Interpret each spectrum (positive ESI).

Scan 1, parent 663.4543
327.079,47|383.142,187 [C22H24O4P+]|439.204,479 [C26H32O4P+]|495.266,999 [C30H40O4P+]|551.329,494 [C34H48O4P+]|607.392,312 [C38H56O4P+ loss of C4H8]|663.458,124 [precursor]
Level 2: Tris(2,4-di-tert-butylphenyl)phosphate | C42H63O4P | [M+H]+ | CC(C)(C)c1ccc(OP(=O)(Oc2ccc(C(C)(C)C)cc2C(C)(C)C)Oc2ccc(C(C)(C)C)cc2C(C)(C)C)c(C(C)(C)C)c1. It comes off at 788 s.

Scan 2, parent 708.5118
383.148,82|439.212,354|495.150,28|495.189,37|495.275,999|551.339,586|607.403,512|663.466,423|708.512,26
No annotation. It comes off at 790 s.

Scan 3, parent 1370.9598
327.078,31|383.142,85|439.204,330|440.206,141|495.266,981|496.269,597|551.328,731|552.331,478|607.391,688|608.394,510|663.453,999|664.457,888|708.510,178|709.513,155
No annotation. It comes off at 791 s.

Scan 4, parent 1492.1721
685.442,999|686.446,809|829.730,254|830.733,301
No annotation. It comes off at 792 s.

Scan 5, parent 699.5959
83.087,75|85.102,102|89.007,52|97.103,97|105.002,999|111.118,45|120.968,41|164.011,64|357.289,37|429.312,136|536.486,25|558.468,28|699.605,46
Unknown. It comes off at 793 s.

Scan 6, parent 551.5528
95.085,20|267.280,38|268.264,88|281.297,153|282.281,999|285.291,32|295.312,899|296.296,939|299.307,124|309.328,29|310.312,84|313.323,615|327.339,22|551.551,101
No annotation. It comes off at 802 s.

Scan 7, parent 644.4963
87.044,80 [C4H7O2+]|89.060,999 [C4H9O2+]|131.070,24|133.086,629 [C6H13O3+]|177.112,145 [C8H17O4+]|221.139,34|371.228,22|415.254,28|459.280,268 [C20H43O11+]|644.494,22 [precursor]
Ion C32H70NO11+, likely [M+NH4]+ of C32H66O11; structure open. Confidence 0.90. It comes off at 804 s.
Structure candidates for C32H66O11 [M+NH4]+, most likely first: 0.37 CCCCCCCCCCCCOCCOCCOCCOCCOCCOCCOCCOCCOCCOCCO; 0.06 CC(C)CC(C)CC(CC(C)C)OCCOCCOCCOCCOCCOCCOCCOCCOCCOCCO; 0.04 CCCCCCCCCCC(C)OCCOCCOCCOCCOCCOCCOCCOCCOCCOCCO (in silico); 0.53 other

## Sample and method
Species: Escherichia coli
Acquired on: Orbitrap ID-X
Study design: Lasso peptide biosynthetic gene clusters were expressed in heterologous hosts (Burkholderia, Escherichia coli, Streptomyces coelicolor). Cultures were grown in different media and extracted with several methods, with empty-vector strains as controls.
Sample: method: Orbitrap ID-X LC-MS/MS; extract: methanol pellet extraction; medium: M20
Study: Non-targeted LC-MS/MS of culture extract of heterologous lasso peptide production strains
